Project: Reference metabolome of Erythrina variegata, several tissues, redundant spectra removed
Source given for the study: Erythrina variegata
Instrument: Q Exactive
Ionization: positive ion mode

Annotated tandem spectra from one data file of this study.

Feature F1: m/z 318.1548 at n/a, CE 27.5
156.1021, 100 [C8H14NO2+] / 138.0915, 19 [C8H12NO+] / 126.0916, 9 [C7H12NO+] / 85.0291, 5 [C4H5O2+] / 300.1597, 5 / 110.0605, 5 [C6H8NO+] / 110.0968, 4 / 69.0342, 3 / 96.0451, 3 / 97.0291, 3 / 84.0450, 2
Assignment: Likely formula C14H23NO7 ([M+H]+, ion C14H24NO7+). Estimated probability 0.98.

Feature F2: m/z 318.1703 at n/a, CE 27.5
318.1703, 100 [C18H24NO4+ precursor] / 300.1598, 62 [C18H22NO3+ (loss of H2O)] / 268.1334, 10 [C17H18NO2+ (loss of CH6O2)] / 270.1130, 10 [C16H16NO3+ (loss of C2H8O)] / 242.1179, 9 [C15H16NO2+ (loss of C3H8O2)] / 228.1023, 6 [C14H14NO2+ (loss of C4H10O2)] / 269.1416, 5 / 215.0936, 5 / 254.1180, 4 [C16H16NO2+ (loss of C2H8O2)] / 227.0934, 3 / 286.1436, 3 [C17H20NO3+ (loss of CH4O)] / 285.1360, 3 / 253.1104, 3 / 216.1022, 2
Assignment: Composition C18H24NO4+; not identified further. Estimated probability 1.00.

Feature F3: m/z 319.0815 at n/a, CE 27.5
195.0290, 100 [C9H7O5+] / 319.0813, 38 [C16H15O7+ precursor] / 177.0184, 16 [C9H5O4+] / 109.0289, 8 [C6H5O2+] / 151.0392, 8 [C8H7O3+] / 133.0286, 6 [C8H5O2+] / 301.0713, 3
Assignment: Likely formula C16H14O7 ([M+H]+, ion C16H15O7+). Class: Benzene and substituted derivatives. Estimated probability 1.00.
Ranked candidates for C16H14O7 [M+H]+: COc1cccc(O)c1C(=O)c1c(O)cc(CO)cc1C(=O)O (in silico) 0.09 | Demethylsulochrin, COc1cc(O)cc(C(=O)O)c1C(=O)c1c(O)cc(C)cc1O 0.03 | something else 0.88

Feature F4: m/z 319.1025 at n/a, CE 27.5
81.0342, 100 [C5H5O+] / 109.0288, 29 [C6H5O2+] / 69.0343, 25 [C4H5O+] / 71.0500, 20 [C4H7O+] / 127.0392, 18 [C6H7O3+] / 99.0445, 11 [C5H7O2+] / 53.0395, 7 [C4H5+] / 301.1584, 6 / 301.1190, 5 / 87.0083, 5 [C3H3O3+] / 159.0840, 4 / 97.0291, 4 / 231.0504, 3 / 85.0291, 3
Assignment: Composition C13H19O9+; not identified further. Estimated probability 0.96.

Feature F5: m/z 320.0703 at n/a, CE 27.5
203.0274, 100 [C10H7N2OS+] / 320.0699, 29 [C14H14N3O4S+ precursor] / 231.0223, 17 [C11H7N2O2S+ (loss of C3H7NO2)] / 159.0555, 14 [C9H7N2O+] / 175.0326, 6 [C9H7N2S+] / 249.0331, 4 [C11H9N2O3S+ (loss of C3H5NO)] / 302.0593, 4 [C14H12N3O3S+ (loss of H2O)] / 176.0165, 4 / 260.0489, 2
Assignment: Likely formula C14H13N3O4S ([M+H]+, ion C14H14N3O4S+). Class: Carboxylic acids and derivatives. Estimated probability 0.92.

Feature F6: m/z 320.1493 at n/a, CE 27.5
184.0760, 100 [C12H10NO+] / 200.1073, 94 [C13H14NO+] / 288.1233, 63 [C16H18NO4+ (loss of CH4O)] / 320.1488, 56 [C17H22NO5+ precursor] / 256.0972, 42 [C15H14NO3+ (loss of C2H8O2)] / 210.0916, 41 [C14H12NO+] / 228.1021, 34 [C14H14NO2+ (loss of C3H8O3)] / 158.0967, 31 [C11H12N+] / 238.0862, 26 [C15H12NO2+ (loss of C2H10O3)] / 214.0865, 25 [C13H12NO2+] / 156.0811, 24 [C11H10N+] / 182.0965, 23 [C13H12N+] / 270.1124, 23 [C16H16NO3+ (loss of CH6O2)] / 185.0838, 19 [C12H11NO+•]
Assignment: Ion C17H22NO5+; neutral C17H21NO5, RDBE 8; structure open.

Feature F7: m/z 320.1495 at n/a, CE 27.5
288.1232, 100 [C16H18NO4+ (loss of CH4O)] / 198.1280, 68 [C14H16N+] / 320.1494, 56 [C17H22NO5+ precursor] / 270.1127, 30 [C16H16NO3+ (loss of CH6O2)] / 182.0966, 19 [C13H12N+] / 200.1075, 18 [C13H14NO+] / 224.1072, 18 [C15H14NO+ (loss of C2H8O4)] / 170.0966, 14 [C12H12N+] / 183.1046, 13 [C13H13N+•] / 226.1227, 12 [C15H16NO+ (loss of C2H6O4)] / 196.1122, 11 [C14H14N+] / 172.1124, 9 [C12H14N+] / 168.0813, 8 [C12H10N+] / 242.1184, 8 [C15H16NO2+ (loss of C2H6O3)]
Assignment: Likely formula C17H21NO5 ([M+H]+, ion C17H22NO5+). Estimated probability 0.71.

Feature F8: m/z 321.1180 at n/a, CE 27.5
127.0393, 100 [C6H7O3+] / 73.0656, 92 [C4H9O+] / 69.0343, 80 [C4H5O+] / 85.0292, 75 [C4H5O2+] / 81.0343, 71 [C5H5O+] / 101.0602, 68 [C5H9O2+] / 97.0290, 61 [C5H5O2+] / 84.0451, 41 / 109.0290, 38 [C6H5O2+] / 99.0447, 35 [C5H7O2+] / 55.0551, 26 [C4H7+] / 130.0501, 25 / 73.0292, 25 [C3H5O2+] / 231.0503, 24 [C9H11O7+ (loss of C4H10O2)]
Assignment: Composition C13H21O9+; not identified further. Estimated probability 1.00.

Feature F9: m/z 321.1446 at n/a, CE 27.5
304.1181, 100 [C16H18NO5+ (loss of NH3)] / 257.1287, 82 [C15H17N2O2+ (loss of CH2O2 + H2O)] / 258.1125, 73 [C15H16NO3+ (loss of CH5NO2)] / 303.1340, 62 [C16H19N2O4+ (loss of H2O)] / 229.1337, 25 [C14H17N2O+ (loss of C2H4O4)] / 91.0548, 21 [C7H7+] / 93.0705, 17 [C7H9+] / 164.0709, 17 [C9H10NO2+] / 230.1177, 16 [C14H16NO2+ (loss of C2H5NO3)] / 81.0706, 15 [C6H9+] / 95.0862, 14 [C7H11+] / 107.0861, 14 [C8H11+] / 303.2314, 14 / 105.0704, 12 [C8H9+]
Assignment: Composition C16H21N2O5+; not identified further. Estimated probability 0.98.

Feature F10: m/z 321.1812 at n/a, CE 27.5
120.0812, 100 [C8H10N+] / 86.0971, 94 [C5H12N+] / 166.0866, 63 [C9H12NO2+] / 128.1073, 46 [C7H14NO+] / 156.1022, 15 [C8H14NO2+] / 81.0706, 4 [C6H9+] / 103.0547, 4 / 293.0800, 3 / 69.0707, 3 [C5H9+] / 93.0706, 3 [C7H9+] / 204.0305, 3 / 121.1018, 3 [C9H13+] / 105.0705, 2 [C8H9+] / 131.0495, 2
Assignment: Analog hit: Phe-C6:0 | CCCCCC(=O)NC(Cc1ccccc1)C(=O)O | [M+H]+ | delta +57.0215 | +C2H3NO. So [M+H]+ of C17H24N2O4. The link is tentative.

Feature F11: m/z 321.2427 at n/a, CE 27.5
321.2425, 100 [C20H33O3+ precursor] / 179.1432, 52 [C12H19O+] / 123.0808, 43 [C8H11O+] / 265.1800, 12 [C16H25O3+ (loss of C4H8)] / 109.0653, 12 [C7H9O+] / 95.0860, 8 [C7H11+] / 81.0706, 7 [C6H9+] / 93.0706, 5 [C7H9+] / 135.0806, 5 [C9H11O+] / 69.0708, 5 [C5H9+] / 107.0860, 4 [C8H11+] / 67.0551, 4 [C5H7+] / 55.0553, 4 [C4H7+] / 79.0551, 3 [C6H7+]
Assignment: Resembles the [M+H-H2O]+ spectrum of FA 18:3;O (m/z 277.2162); the precursor differs by +C2H4O. Ion formula C20H33O3+. The formula is firmer than the structure.

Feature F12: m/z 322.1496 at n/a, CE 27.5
255.0865, 100 [C12H15O6+ (loss of CH9NO2)] / 81.0706, 29 [C6H9+] / 79.0550, 20 [C6H7+] / 165.0910, 19 [C10H13O2+] / 97.0654, 18 [C6H9O+] / 109.0651, 18 [C7H9O+] / 193.0861, 17 [C11H13O3+] / 91.0549, 15 [C7H7+] / 211.0961, 15 [C11H15O4+] / 147.0804, 11 [C10H11O+] / 209.0809, 10 [C11H13O4+] / 227.0913, 10 [C11H15O5+ (loss of C2H9NO3)] / 95.0135, 9 [C5H3O2+] / 163.0751, 9 [C10H11O2+]
Assignment: Likely formula C13H20O8 ([M+NH4]+, ion C13H24NO8+). Estimated probability 0.99.

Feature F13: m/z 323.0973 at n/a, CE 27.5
85.0291, 100 [C4H5O2+] / 141.0184, 33 [C6H5O4+] / 71.0500, 17 [C4H7O+] / 129.0550, 14 [C6H9O3+] / 95.0133, 14 [C5H3O2+] / 83.0498, 9 [C5H7O+] / 75.0448, 8 [C3H7O2+] / 147.0653, 8 [C6H11O4+] / 57.0344, 8 [C3H5O+] / 111.0445, 7 [C6H7O2+] / 159.0295, 6 [C6H7O5+] / 97.0288, 6 [C5H5O2+] / 69.0343, 5 [C4H5O+] / 55.0551, 5 [C4H7+]
Assignment: Composition C12H19O10+; not identified further. Estimated probability 0.98.

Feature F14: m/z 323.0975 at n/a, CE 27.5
85.0292, 100 [C4H5O2+] / 189.0913, 31 / 141.0185, 30 [C6H5O4+] / 95.0132, 19 [C5H3O2+] / 71.0500, 18 [C4H7O+] / 129.0549, 18 [C6H9O3+] / 147.0443, 17 [C9H7O2+] / 147.0803, 15 [C10H11O+] / 57.0345, 14 [C3H5O+] / 83.0498, 12 [C5H7O+] / 267.0643, 12 / 147.0653, 11 [C6H11O4+] / 291.1960, 11 / 67.0550, 10 [C5H7+]
Assignment: Composition C12H19O10+; not identified further. Estimated probability 0.98.

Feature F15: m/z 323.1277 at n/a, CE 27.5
291.1016, 100 [C19H15O3+ (loss of CH4O)] / 323.1277, 100 [C20H19O4+ precursor] / 161.0599, 81 [C10H9O2+] / 231.0805, 52 [C17H11O+ (loss of C3H8O3)] / 259.0756, 41 [C18H11O2+ (loss of C2H8O2)] / 203.0856, 31 [C16H11+] / 260.0835, 29 [C18H12O2+•] / 189.0910, 24 [C12H13O2+] / 263.1069, 23 [C18H15O2+ (loss of C2H4O2)] / 248.0833, 22 [C17H12O2+•] / 276.0778, 21 [C18H12O3+•] / 202.0779, 19 [C16H10+•] / 105.0704, 16 [C8H9+] / 137.0597, 14 [C8H9O2+]
Assignment: Composition C20H19O4+; not identified further. Estimated probability 1.00.

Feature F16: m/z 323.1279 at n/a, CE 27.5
267.0651, 100 [C16H11O4+ (loss of C4H8)] / 323.1277, 55 [C20H19O4+ precursor] / 239.0704, 4 [C15H11O3+ (loss of C5H8O)] / 195.0442, 3 / 165.0702, 3
Assignment: Licoflavone A, CC(C)=CCc1cc2c(=O)cc(-c3ccc(O)cc3)oc2cc1O or a close isomer (C20H18O4, [M+H]+). Estimated probability 0.97.

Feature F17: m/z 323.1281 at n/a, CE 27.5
323.1274, 100 [C20H19O4+ precursor] / 291.1017, 96 [C19H15O3+ (loss of CH4O)] / 161.0600, 74 [C10H9O2+] / 231.0807, 48 [C17H11O+ (loss of C3H8O3)] / 259.0755, 38 [C18H11O2+ (loss of C2H8O2)] / 260.0833, 28 [C18H12O2+•] / 203.0858, 26 [C16H11+] / 189.0912, 24 [C12H13O2+] / 248.0835, 22 [C17H12O2+•] / 276.0782, 20 [C18H12O3+•] / 263.1071, 19 [C18H15O2+ (loss of C2H4O2)] / 202.0777, 16 [C16H10+•] / 105.0703, 15 [C8H9+] / 81.0706, 15 [C6H9+]
Assignment: Composition C20H19O4+; not identified further. Estimated probability 1.00.

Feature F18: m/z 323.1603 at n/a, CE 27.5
136.0759, 100 [C8H10NO+] / 305.1497, 100 [C16H21N2O4+ (loss of H2O)] / 185.0423, 60 / 269.1284, 43 [C16H17N2O2+ (loss of 3 H2O)] / 164.0709, 41 [C9H10NO2+] / 287.1394, 41 [C16H19N2O3+ (loss of 2 H2O)] / 161.0210, 33 / 259.1447, 30 [C15H19N2O2+ (loss of CH2O2 + H2O)] / 241.1337, 27 [C15H17N2O+ (loss of CH6O4)] / 108.0813, 21 [C7H10N+] / 85.0290, 19 [C4H5O2+] / 203.0527, 17 / 226.1101, 11 [C14H14N2O+•] / 124.0762, 10 [C7H10NO+]
Assignment: Likely formula C16H22N2O5 ([M+H]+, ion C16H23N2O5+). Estimated probability 0.95.

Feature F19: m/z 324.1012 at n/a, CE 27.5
178.0323, 100 [C9H8NOS+] / 324.1013, 48 [C14H18N3O4S+ precursor] / 307.0747, 38 [C14H15N2O4S+ (loss of NH3)] / 206.0272, 36 [C10H8NO2S+] / 190.0324, 18 [C10H8NOS+] / 207.0588, 15 [C10H11N2OS+] / 208.0431, 14 [C10H10NO2S+] / 192.0480, 12 [C10H10NOS+] / 162.0374, 9 [C9H8NS+] / 236.0377, 9 [C11H10NO3S+ (loss of C3H8N2O)] / 264.0804, 9 [C12H14N3O2S+ (loss of C2H4O2)] / 306.0911, 8 [C14H16N3O3S+ (loss of H2O)] / 289.0644, 7 [C14H13N2O3S+ (loss of H2O + NH3)] / 247.0539, 6 [C12H11N2O2S+ (loss of C2H7NO2)]
Assignment: Likely formula C14H17N3O4S ([M+H]+, ion C14H18N3O4S+). Estimated probability 0.85.

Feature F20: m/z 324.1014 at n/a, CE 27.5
307.0749, 100 [C14H15N2O4S+ (loss of NH3)] / 192.0479, 49 [C10H10NOS+] / 178.0323, 43 [C9H8NOS+] / 208.0429, 34 [C10H10NO2S+] / 149.0057, 33 [C8H5OS+] / 190.0323, 32 [C10H8NOS+] / 236.0378, 29 [C11H10NO3S+ (loss of C3H8N2O)] / 247.0537, 28 [C12H11N2O2S+ (loss of C2H7NO2)] / 289.0645, 21 [C14H13N2O3S+ (loss of H2O + NH3)] / 162.0375, 17 [C9H8NS+] / 55.0188, 14 [C3H3O+] / 324.0995, 14 [C14H18N3O4S+ precursor] / 146.0602, 13 [C9H8NO+] / 164.0167, 12 [C8H6NOS+]
Assignment: Likely formula C14H17N3O4S ([M+H]+, ion C14H18N3O4S+). Estimated probability 0.85.

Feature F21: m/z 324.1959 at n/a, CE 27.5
324.1958, 100 [C21H26NO2+ precursor] / 176.1436, 42 [C12H18N+] / 103.0547, 31 [C8H7+] / 107.0496, 18 [C7H7O+] / 79.0549, 14 [C6H7+] / 301.0734, 11 / 131.0493, 10 [C9H7O+] / 190.0947, 7 / 283.0626, 5 / 189.0910, 5 [C12H13O2+] / 118.0654, 4 [C8H8N+] / 147.0442, 3 [C9H7O2+] / 105.0705, 3 [C8H9+] / 147.0806, 2 [C10H11O+]
Assignment: Composition C21H26NO2+; not identified further. Estimated probability 0.99.

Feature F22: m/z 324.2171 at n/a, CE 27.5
86.0971, 100 [C5H12N+] / 151.1119, 44 [C10H15O+] / 278.2116, 30 [C17H28NO2+ (loss of CH2O2)] / 132.1021, 30 [C6H14NO2+] / 324.2169, 21 [C18H30NO4+ precursor] / 133.1013, 17 [C10H13+] / 105.0704, 15 [C8H9+] / 147.1170, 13 [C11H15+] / 93.0705, 11 [C7H9+] / 91.0549, 10 [C7H7+] / 69.0707, 9 [C5H9+] / 109.0652, 9 [C7H9O+] / 306.2065, 8 [C18H28NO3+ (loss of H2O)] / 81.0706, 7 [C6H9+]
Assignment: JA-L-Ile, C18H29NO4, [M+H]+, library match (level 2). SMILES CCC=CCC1C(=O)CCC1CC(=O)NC(C(=O)O)C(C)CC No standard was run, so an isomer is possible. Class: Organic acids and derivatives > Carboxylic acids and derivatives.

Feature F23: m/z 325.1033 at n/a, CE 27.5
150.0551, 100 [C8H8NO2+] / 94.0657, 7 [C6H8N+] / 122.0603, 6 [C7H8NO+] / 325.1030, 5 [C14H17N2O7+ precursor] / 151.0867, 4 / 149.0710, 3 / 134.0602, 3 / 152.0708, 2 / 163.0391, 2 / 106.0656, 2
Assignment: Composition C14H17N2O7+; not identified further. Estimated probability 0.99.

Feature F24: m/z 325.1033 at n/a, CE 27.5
150.0551, 100 [C8H8NO2+] / 94.0657, 7 [C6H8N+] / 122.0603, 6 [C7H8NO+] / 325.1030, 5 [C14H17N2O7+ precursor] / 151.0867, 4 / 149.0710, 3 / 134.0602, 3 / 152.0708, 2 / 163.0391, 2 / 106.0656, 2
Assignment: Composition C14H17N2O7+; not identified further. Estimated probability 0.99.

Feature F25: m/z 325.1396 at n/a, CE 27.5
145.0762, 100 [C9H9N2+] / 325.1397, 81 [C15H21N2O6+ precursor] / 163.0868, 57 [C9H11N2O+] / 133.0760, 4 / 137.0597, 3 / 118.0655, 3 / 121.0652, 2
Assignment: Likely formula C15H20N2O6 ([M+H]+, ion C15H21N2O6+). Class: Organooxygen compounds. Estimated probability 0.99.
Ranked candidates for C15H20N2O6 [M+H]+: Cc1ccc2nc(COC3OC(CO)C(O)C(O)C3O)[nH]c2c1 (in silico) 0.14 | something else 0.86

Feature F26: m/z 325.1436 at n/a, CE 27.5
269.0809, 100 [C16H13O4+ (loss of C4H8)] / 135.0442, 14 [C8H7O2+] / 123.0443, 10 [C7H7O2+] / 191.1067, 8 [C12H15O2+] / 241.0860, 8 [C15H13O3+ (loss of C5H8O)] / 325.1437, 7 [C20H21O4+ precursor] / 147.0443, 7 [C9H7O2+] / 215.0704, 6 [C13H11O3+] / 251.0705, 6 [C16H11O3+ (loss of C4H10O)] / 226.0626, 5 / 159.0443, 5 [C10H7O2+] / 223.0755, 4 [C15H11O2+] / 195.0806, 4 [C14H11O+] / 213.0911, 4
Assignment: Composition C20H21O4+; not identified further. Estimated probability 1.00.

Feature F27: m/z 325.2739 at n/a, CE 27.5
95.0862, 100 [C7H11+] / 81.0707, 96 [C6H9+] / 109.1016, 55 [C8H13+] / 93.0705, 51 [C7H9+] / 107.0861, 45 [C8H11+] / 289.2530, 42 [C20H33O+ (loss of 2 H2O)] / 67.0551, 42 [C5H7+] / 69.0707, 39 [C5H9+] / 121.1015, 34 [C9H13+] / 135.1169, 33 [C10H15+] / 105.0705, 32 [C8H9+] / 123.1171, 29 [C9H15+] / 91.0548, 28 [C7H7+] / 149.1328, 27 [C11H17+]
Assignment: Composition C20H37O3+; not identified further. Estimated probability 1.00.

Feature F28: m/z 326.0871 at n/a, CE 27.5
137.0599, 100 [C8H9O2+] / 326.0872, 62 [C14H16NO8+ precursor] / 309.0606, 56 [C14H13O8+ (loss of NH3)] / 91.0549, 23 [C7H7+] / 119.0495, 15 [C8H7O+] / 61.0293, 10 [C2H5O2+] / 147.0439, 5 [C9H7O2+] / 205.0468, 5 / 136.0522, 5 / 135.0446, 4 [C8H7O2+] / 55.0187, 4 / 85.0289, 4 / 71.0135, 3 / 120.0575, 3
Assignment: Ion formula probably C14H16NO8+. Estimated probability 0.76.

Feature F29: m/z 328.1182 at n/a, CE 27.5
296.0918, 100 [C17H14NO4+ (loss of CH4O)] / 193.0649, 48 [C14H9O+] / 165.0700, 46 [C13H9+] / 267.0889, 39 [C16H13NO3+•] / 98.9847, 38 / 223.0755, 31 [C15H11O2+] / 268.0969, 26 [C16H14NO3+ (loss of C2H4O2)] / 278.0815, 24 [C17H12NO3+ (loss of CH6O2)] / 176.0709, 22 [C10H10NO2+] / 328.1179, 20 [C18H18NO5+ precursor] / 266.0814, 16 [C16H12NO3+ (loss of C2H6O2)] / 250.0862, 11 [C16H12NO2+ (loss of C2H6O3)] / 310.1077, 11 [C18H16NO4+ (loss of H2O)] / 178.0866, 9 [C10H12NO2+]
Assignment: Ion formula probably C18H18NO5+. Estimated probability 0.90.
Ranked candidates for C18H17NO5 [M+H]+: COC1C=CC2=CCN3C(O)C(=O)c4cc5c(cc4C23C1)OCO5 0.14 | COC1CC23C(=CC(=O)N2CCc2cc4c(cc23)OCO4)C2OC12 0.04 | COC1C=CC2=CC(=O)N3CC(O)c4cc5c(cc4C23C1)OCO5 0.04 | something else 0.78

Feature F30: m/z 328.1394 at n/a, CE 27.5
166.0864, 100 [C9H12NO2+] / 328.1391, 87 [C15H22NO7+ precursor] / 137.0598, 15 [C8H9O2+] / 149.0599, 13 [C9H9O2+] / 85.0291, 11 [C4H5O2+] / 121.0651, 9 [C8H9O+] / 69.0343, 5 [C4H5O+] / 97.0290, 4 / 131.0493, 3 / 120.0810, 2 / 164.0706, 2
Assignment: Likely formula C15H21NO7 ([M+H]+, ion C15H22NO7+). Estimated probability 0.95.

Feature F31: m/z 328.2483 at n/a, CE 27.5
189.1123, 100 [C9H17O4+] / 275.2007, 94 [C18H27O2+ (loss of 2 H2O + NH3)] / 107.0860, 92 [C8H11+] / 97.1018, 81 [C7H13+] / 125.0963, 72 [C8H13O+] / 55.0551, 56 [C4H7+] / 83.0862, 42 [C6H11+] / 98.9847, 41 / 79.0550, 31 [C6H7+] / 69.0707, 28 [C5H9+] / 81.0707, 21 [C6H9+] / 164.0708, 20 [C9H10NO2+] / 171.1018, 18 [C9H15O3+] / 67.0551, 17 [C5H7+]
Assignment: Composition C18H34NO4+; not identified further. Estimated probability 0.93.

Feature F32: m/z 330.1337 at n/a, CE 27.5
330.1334, 100 [C18H20NO5+ precursor] / 314.1021, 36 [C17H16NO5+ (loss of CH4)] / 315.1100, 35 [C17H17NO5+•] / 298.1437, 26 / 280.1332, 23 / 270.1487, 14 / 264.1020, 13 [C17H14NO2+ (loss of CH6O3)] / 312.1591, 11 / 300.0862, 10 [C16H14NO5+ (loss of C2H6)] / 299.0785, 9 / 58.0660, 8 [C3H8N+] / 254.1175, 6 [C16H16NO2+ (loss of C2H4O3)] / 255.1251, 6 [C16H17NO2+•] / 282.1487, 6
Assignment: Composition C18H20NO5+; not identified further. Estimated probability 0.91.

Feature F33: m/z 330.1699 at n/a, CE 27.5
178.0864, 100 [C10H12NO2+] / 330.1700, 96 [C19H24NO4+ precursor] / 151.0755, 29 [C9H11O2+] / 143.0493, 18 [C10H7O+] / 175.0756, 13 [C11H11O2+] / 163.0629, 9 / 269.1170, 9 [C17H17O3+ (loss of C2H7NO)] / 313.1434, 8 [C19H21O4+ (loss of NH3)] / 270.1252, 8 / 238.0993, 7 / 281.1170, 6 [C18H17O3+ (loss of CH7NO)] / 115.0545, 6 [C9H7+] / 249.1143, 5 / 264.1017, 5 [C17H14NO2+ (loss of C2H10O2)]
Assignment: Composition C19H24NO4+; not identified further. Class: Isoquinolines and derivatives. Estimated probability 1.00.
